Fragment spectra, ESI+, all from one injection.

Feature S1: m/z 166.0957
(83.0588 : 2)
(84.0409 : 1)
(124.0858 : 34) = C6H10N3+
(125.0832 : 7)
(125.9520 : 1)
(126.0731 : 2)
(137.1070 : 2)
(166.0965 : 100) = precursor
Assignment: C8H12N3O+; most likely C8H11N3O as [M+H]+. No structure assigned. Elutes at 565 s.

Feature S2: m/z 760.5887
(86.0960 : 3)
(115.1398 : 2)
(117.0887 : 4)
(125.0001 : 2)
(137.1053 : 2)
(175.1337 : 4)
(184.0727 : 100) = C5H15NO4P+
(185.0716 : 5)
(289.1634 : 2)
(477.3421 : 2)
(745.5195 : 2)
(758.5182 : 2)
(758.5640 : 2)
(760.5806 : 61) = precursor
Assignment: [M+H]+ of PC 34:1, C42H82NO8P (rule-based lipid annotation). Elutes at 473 s.

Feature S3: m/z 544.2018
(109.0714 : 12)
(181.0510 : 100) = C12H7NO+•
(185.0815 : 38) = C9H13O4+
(199.0618 : 17) = C12H9NO2+•
(247.9358 : 13)
(248.0308 : 12) = C12H8O6+•
(250.9140 : 12)
(258.1381 : 15) = C20H18+•
(269.1397 : 13) = C14H21O5+
(343.1069 : 62)
(345.1775 : 16)
(374.0139 : 11) = C13H10O13+•
(442.5066 : 13)
(527.1735 : 16) = C24H31O13+
Assignment: The ion is C24H34NO13+. Elutes at 206 s.

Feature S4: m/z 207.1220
(124.0861 : 8) = C6H10N3+
(146.0540 : 6)
(150.0660 : 7) = C7H8N3O+
(165.1125 : 53) = C8H13N4+
(166.0993 : 19)
(166.1190 : 6)
(207.1232 : 100) = precursor
Assignment: The ion is C10H15N4O+. Elutes at 539 s.

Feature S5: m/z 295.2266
(91.0544 : 7) = C7H7+
(99.0829 : 9)
(109.0642 : 8) = C7H9O+
(119.0875 : 9)
(121.1015 : 14) = C9H13+
(163.1115 : 10) = C11H15O+
(179.1427 : 100) = C12H19O+
(211.1135 : 7)
(257.2452 : 8)
(259.2180 : 9)
(260.2035 : 8)
(277.2160 : 94) = C18H29O2+
(278.2142 : 12)
(295.2255 : 25) = precursor
Assignment: C18H31O3+; most likely C18H30O3 as [M+H]+. No structure assigned. Elutes at 364 s.

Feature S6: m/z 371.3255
(211.2032 : 1)
(268.2628 : 100) = C17H34NO+
(269.2659 : 20)
(270.2704 : 1)
(371.3260 : 22) = precursor
Assignment: The ion is C21H43N2O3+. Elutes at 317 s.

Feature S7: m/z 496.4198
(89.0576 : 9)
(113.1278 : 5)
(133.0862 : 6)
(177.1109 : 5)
(178.1191 : 6)
(191.1001 : 5)
(210.1974 : 6)
(239.1416 : 7)
(283.1758 : 16) = C12H27O7+
(285.2792 : 10)
(479.3957 : 100) = C26H55O7+
(480.3979 : 31)
(481.3960 : 13)
(496.4179 : 77) = precursor
Assignment: C26H58NO7+; most likely C26H54O7 as [M+NH4]+. No structure assigned. Class: Organooxygen compounds. Elutes at 434 s.
Possible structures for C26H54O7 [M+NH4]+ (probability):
  3,6,9,12,15,18-Hexaoxadotriacontan-1-ol, CCCCCCCCCCCCCCOCCOCCOCCOCCOCCOCCO: 0.52
  other: 0.48

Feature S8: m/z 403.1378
(105.0695 : 24) = C8H9+
(121.0653 : 10) = C8H9O+
(267.1236 : 9) = C14H19O5+
(301.0734 : 3)
(327.0822 : 3)
(330.0706 : 3)
(355.0804 : 3) = C19H15O7+
(358.0684 : 3)
(373.0928 : 36) = C19H17O8+
(374.0969 : 8)
(387.1819 : 21)
(388.1145 : 6) = C20H20O8+•
(388.1814 : 5)
(403.1371 : 100) = precursor
Assignment: C21H23O8+; most likely C21H22O8 as [M+H]+. No structure assigned. Elutes at 289 s.

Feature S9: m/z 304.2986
(91.0530 : 4) = C7H7+
(92.0594 : 1)
(121.9943 : 1)
(212.2361 : 14) = C14H30N+
(213.2402 : 2)
(251.2006 : 1)
(291.1023 : 1)
(302.3077 : 1)
(304.2992 : 100) = precursor
Assignment: Benzododecinium, CCCCCCCCCCCC[N+](C)(C)Cc1ccccc1 or a close isomer (C21H38N, [M]+). Class: Benzene and substituted derivatives. Elutes at 339 s.
Possible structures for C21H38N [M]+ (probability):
  Benzododecinium, CCCCCCCCCCCC[N+](C)(C)Cc1ccccc1: 0.96
  other: 0.04

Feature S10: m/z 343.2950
(240.2316 : 100) = C15H30NO+
(241.2353 : 15)
(242.2378 : 1)
(343.2953 : 20) = precursor
Assignment: The ion is C19H39N2O3+. Class: Carboxylic acids and derivatives. Elutes at 283 s.

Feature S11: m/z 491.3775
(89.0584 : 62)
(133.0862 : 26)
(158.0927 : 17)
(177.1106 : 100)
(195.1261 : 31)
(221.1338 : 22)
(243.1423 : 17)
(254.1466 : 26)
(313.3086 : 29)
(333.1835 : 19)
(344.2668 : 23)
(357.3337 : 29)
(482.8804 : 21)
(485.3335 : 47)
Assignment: Unknown. Elutes at 457 s.

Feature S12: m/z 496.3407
(86.0960 : 6) = C5H12N+
(103.9966 : 4)
(104.1062 : 40) = C5H14NO+
(164.9802 : 4)
(184.0724 : 100) = C5H15NO4P+
(203.1202 : 5)
(243.1551 : 4)
(287.1862 : 4)
(331.2155 : 6)
(393.1636 : 6)
(411.1643 : 4)
(419.2837 : 4)
(478.3279 : 9) = C24H49NO6P+
(496.3402 : 97) = precursor
Assignment: LPC 16:0, C24H50NO7P, [M+H]+; lysophosphatidylcholine by its class-specific fragments. Elutes at 355 s.

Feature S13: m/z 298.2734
(235.9680 : 13)
(239.2343 : 18)
(267.1492 : 20)
(280.2639 : 100) = C18H34NO+
(281.0376 : 13)
(281.2674 : 12)
(296.2223 : 4)
Assignment: The ion is C18H36NO2+. Elutes at 309 s.

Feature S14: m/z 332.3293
(91.0545 : 15) = C7H7+
(92.0547 : 1)
(119.0903 : 1)
(185.1015 : 1)
(240.2691 : 19) = C16H34N+
(241.2766 : 2)
(249.0925 : 1)
(312.3236 : 1)
(332.3293 : 100) = precursor
Assignment: Benzyl-dimethyl-tetradecylammonium, CCCCCCCCCCCCCC[N+](C)(C)Cc1ccccc1 or a close isomer (C23H42N, [M]+). Class: Benzene and substituted derivatives. Elutes at 371 s.
Possible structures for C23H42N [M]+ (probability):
  Benzyl-dimethyl-tetradecylammonium, CCCCCCCCCCCCCC[N+](C)(C)Cc1ccccc1: 0.96
  other: 0.04

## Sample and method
Source: Homo sapiens
Mass spectrometer: maXis
Preparation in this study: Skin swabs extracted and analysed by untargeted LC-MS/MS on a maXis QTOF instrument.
Material: skin swab
Clinical group: psoriasis
Study: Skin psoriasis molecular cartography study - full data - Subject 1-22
